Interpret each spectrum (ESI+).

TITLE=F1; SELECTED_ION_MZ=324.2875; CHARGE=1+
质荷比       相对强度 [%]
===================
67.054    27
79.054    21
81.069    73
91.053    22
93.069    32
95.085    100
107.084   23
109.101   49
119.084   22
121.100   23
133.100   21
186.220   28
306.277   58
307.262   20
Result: Composition C20H38NO2+; not identified further. Estimated probability 1.00. Observed at 7.2 min.
Assigned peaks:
m/z 67.054 C5H7+
m/z 79.054 C6H7+
m/z 81.069 C6H9+
m/z 91.053 C7H7+
m/z 93.069 C7H9+
m/z 95.085 C7H11+
m/z 107.084 C8H11+
m/z 109.101 C8H13+
m/z 119.084 C9H11+
m/z 121.100 C9H13+
m/z 133.100 C10H13+
m/z 186.220 C12H28N+
m/z 306.277 C20H36NO+ loss of H2O
m/z 307.262 C20H35O2+ loss of NH3

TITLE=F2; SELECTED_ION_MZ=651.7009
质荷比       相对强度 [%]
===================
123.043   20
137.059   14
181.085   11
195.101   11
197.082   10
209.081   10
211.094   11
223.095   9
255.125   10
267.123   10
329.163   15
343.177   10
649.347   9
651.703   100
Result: No confident match or formula. Observed at 11.7 min.

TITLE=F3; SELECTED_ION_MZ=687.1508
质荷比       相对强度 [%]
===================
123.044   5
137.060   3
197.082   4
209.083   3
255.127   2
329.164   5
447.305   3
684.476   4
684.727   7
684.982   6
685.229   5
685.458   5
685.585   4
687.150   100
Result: No annotation. Observed at 10.8 min.

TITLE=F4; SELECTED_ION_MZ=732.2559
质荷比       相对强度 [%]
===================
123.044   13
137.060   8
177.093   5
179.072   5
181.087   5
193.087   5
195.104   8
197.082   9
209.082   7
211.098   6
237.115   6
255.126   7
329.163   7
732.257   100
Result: No confident match or formula. Observed at 11.3 min.

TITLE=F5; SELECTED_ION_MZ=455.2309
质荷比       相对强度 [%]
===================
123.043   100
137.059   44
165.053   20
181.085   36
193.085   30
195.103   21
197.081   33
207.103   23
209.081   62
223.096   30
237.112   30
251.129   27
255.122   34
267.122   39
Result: Unknown. Observed at 11.8 min.

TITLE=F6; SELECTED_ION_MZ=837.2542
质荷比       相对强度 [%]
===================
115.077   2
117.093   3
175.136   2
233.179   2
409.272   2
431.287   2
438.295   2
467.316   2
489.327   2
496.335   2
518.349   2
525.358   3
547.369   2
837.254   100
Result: Unassigned. Observed at 10.2 min.

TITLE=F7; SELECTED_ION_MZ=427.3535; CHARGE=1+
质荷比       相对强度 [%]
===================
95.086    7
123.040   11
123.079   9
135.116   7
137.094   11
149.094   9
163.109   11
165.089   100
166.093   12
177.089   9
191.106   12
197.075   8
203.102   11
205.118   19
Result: Composition C29H47O2+; not identified further. Class: Prenol lipids. Estimated probability 0.94. Observed at 8.2 min.
Candidates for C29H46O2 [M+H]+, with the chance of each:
0.48 CC(C)=CCCC(C)=CCCC(C)CCCC1(C)CCc2c(C)c(O)c(C)c(C)c2O1
0.52 something else
Assigned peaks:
m/z 95.086 C7H11+
m/z 123.079 C8H11O+
m/z 135.116 C10H15+
m/z 163.109 C11H15O+
m/z 165.089 C10H13O2+
m/z 177.089 C11H13O2+
m/z 191.106 C12H15O2+

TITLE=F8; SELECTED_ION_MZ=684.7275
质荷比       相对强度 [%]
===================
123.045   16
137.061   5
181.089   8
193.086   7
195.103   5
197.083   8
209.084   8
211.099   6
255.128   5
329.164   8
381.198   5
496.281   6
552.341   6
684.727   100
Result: No annotation. Observed at 11.0 min.

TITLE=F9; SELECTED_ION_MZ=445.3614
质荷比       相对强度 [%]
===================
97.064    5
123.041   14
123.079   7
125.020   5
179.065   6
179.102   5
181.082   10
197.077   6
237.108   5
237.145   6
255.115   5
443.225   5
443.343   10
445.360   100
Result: No annotation. Observed at 8.8 min.

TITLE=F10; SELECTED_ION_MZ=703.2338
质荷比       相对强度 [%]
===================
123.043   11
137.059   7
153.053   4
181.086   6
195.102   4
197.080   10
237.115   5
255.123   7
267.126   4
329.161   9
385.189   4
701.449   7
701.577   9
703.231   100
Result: No annotation. Observed at 10.1 min.

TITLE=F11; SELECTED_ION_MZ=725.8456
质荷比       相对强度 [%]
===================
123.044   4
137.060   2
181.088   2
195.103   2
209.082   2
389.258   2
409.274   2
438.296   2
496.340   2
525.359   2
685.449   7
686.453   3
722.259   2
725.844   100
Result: Unassigned. Observed at 11.3 min.

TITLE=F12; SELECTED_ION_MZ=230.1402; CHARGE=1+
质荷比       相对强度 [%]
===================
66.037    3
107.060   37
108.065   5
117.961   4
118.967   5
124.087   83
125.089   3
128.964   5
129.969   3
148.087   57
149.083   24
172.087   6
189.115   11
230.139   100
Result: Composition C12H16N5+; not identified further. Class: Diazines. Estimated probability 1.00. Observed at 12.2 min.
Assigned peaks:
m/z 107.060 C6H7N2+
m/z 124.087 C6H10N3+
m/z 148.087 C8H10N3+ loss of C4H6N2
m/z 149.083 C7H9N4+ loss of C5H7N
m/z 172.087 C10H10N3+ loss of C2H6N2
m/z 189.115 C10H13N4+ loss of C2H3N
m/z 230.139 C12H16N5+ precursor

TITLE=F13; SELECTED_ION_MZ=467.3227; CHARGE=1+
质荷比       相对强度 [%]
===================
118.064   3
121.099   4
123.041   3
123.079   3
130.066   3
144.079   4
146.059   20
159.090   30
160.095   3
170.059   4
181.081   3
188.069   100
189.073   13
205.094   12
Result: C29H42N2O3, seen as [M+H]+: FA 18:2 amide of tryptophan. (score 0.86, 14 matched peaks). Observed at 7.8 min.
Assigned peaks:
m/z 118.064 C8H8N+
m/z 130.066 C9H8N+
m/z 144.079 C10H10N+
m/z 146.059 C9H8NO+
m/z 159.090 C10H11N2+
m/z 170.059 C11H8NO+
m/z 188.069 C11H10NO2+
m/z 205.094 C11H13N2O2+

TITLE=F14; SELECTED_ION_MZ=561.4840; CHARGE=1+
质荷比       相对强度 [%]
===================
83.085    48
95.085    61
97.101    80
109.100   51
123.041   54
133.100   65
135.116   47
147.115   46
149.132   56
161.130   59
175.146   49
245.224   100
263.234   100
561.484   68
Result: Composition C36H65O4+; not identified further. Class: Fatty Acyls. Estimated probability 1.00. Observed at 8.0 min.
Assigned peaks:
m/z 83.085 C6H11+
m/z 95.085 C7H11+
m/z 97.101 C7H13+
m/z 109.100 C8H13+
m/z 133.100 C10H13+
m/z 135.116 C10H15+
m/z 147.115 C11H15+
m/z 149.132 C11H17+
m/z 161.130 C12H17+
m/z 175.146 C13H19+
m/z 245.224 C18H29+
m/z 263.234 C18H31O+
m/z 561.484 C36H65O4+ precursor

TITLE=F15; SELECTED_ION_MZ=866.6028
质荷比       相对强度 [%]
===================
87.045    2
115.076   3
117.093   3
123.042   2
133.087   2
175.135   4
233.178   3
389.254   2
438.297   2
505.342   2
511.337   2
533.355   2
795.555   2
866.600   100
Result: Not annotated. Observed at 9.9 min.

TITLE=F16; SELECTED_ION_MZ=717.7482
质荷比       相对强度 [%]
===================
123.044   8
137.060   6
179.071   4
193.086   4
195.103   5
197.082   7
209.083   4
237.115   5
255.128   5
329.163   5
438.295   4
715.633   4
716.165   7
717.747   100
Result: Unknown. Observed at 10.7 min.

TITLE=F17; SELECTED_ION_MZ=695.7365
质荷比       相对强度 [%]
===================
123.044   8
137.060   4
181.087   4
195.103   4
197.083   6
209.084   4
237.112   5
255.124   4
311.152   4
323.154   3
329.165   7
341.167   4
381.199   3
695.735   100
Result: Unassigned. Observed at 10.9 min.

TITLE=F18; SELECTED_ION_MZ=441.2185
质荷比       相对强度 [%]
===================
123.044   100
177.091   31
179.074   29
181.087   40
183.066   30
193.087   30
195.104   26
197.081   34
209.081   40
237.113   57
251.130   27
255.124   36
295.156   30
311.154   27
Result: No annotation. Observed at 10.5 min.

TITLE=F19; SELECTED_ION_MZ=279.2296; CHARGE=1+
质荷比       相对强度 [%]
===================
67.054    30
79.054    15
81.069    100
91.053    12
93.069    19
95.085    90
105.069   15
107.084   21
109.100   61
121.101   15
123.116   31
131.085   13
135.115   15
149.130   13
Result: C18H30O2, seen as [M+H]+: FA 18:3. Belongs to fatty acid. Observed at 7.6 min.
Assigned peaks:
m/z 67.054 C5H7+
m/z 79.054 C6H7+
m/z 81.069 C6H9+
m/z 91.053 C7H7+
m/z 93.069 C7H9+
m/z 95.085 C7H11+
m/z 105.069 C8H9+
m/z 107.084 C8H11+
m/z 109.100 C8H13+
m/z 121.101 C9H13+
m/z 123.116 C9H15+
m/z 131.085 C10H11+
m/z 135.115 C10H15+
m/z 149.130 C11H17+

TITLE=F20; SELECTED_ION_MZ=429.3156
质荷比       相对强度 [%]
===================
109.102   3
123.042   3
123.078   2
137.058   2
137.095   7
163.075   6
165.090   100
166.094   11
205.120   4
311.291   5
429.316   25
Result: No confident match or formula. Observed at 7.4 min.

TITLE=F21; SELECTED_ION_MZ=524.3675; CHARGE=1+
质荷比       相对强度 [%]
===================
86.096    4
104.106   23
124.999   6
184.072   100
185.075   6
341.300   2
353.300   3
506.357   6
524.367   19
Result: Level 3: LPC 18:0 | C26H54NO7P | [M+H]+. Observed at 7.3 min.
Assigned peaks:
m/z 86.096 C5H12N+
m/z 104.106 C5H14NO+
m/z 124.999 C2H6O4P+
m/z 184.072 C5H15NO4P+
m/z 506.357 C26H53NO6P+ loss of H2O
m/z 524.367 C26H55NO7P+ precursor

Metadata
Species: Mus musculus
Mass spectrometer: maXis
Preparation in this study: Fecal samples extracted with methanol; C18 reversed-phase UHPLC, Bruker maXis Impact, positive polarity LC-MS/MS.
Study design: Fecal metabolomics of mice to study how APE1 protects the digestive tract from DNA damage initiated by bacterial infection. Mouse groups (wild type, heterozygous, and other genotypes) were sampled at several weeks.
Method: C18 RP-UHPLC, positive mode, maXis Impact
Extract: methanol
Material: feces
Title: SEED Mouse Fecal
Accession: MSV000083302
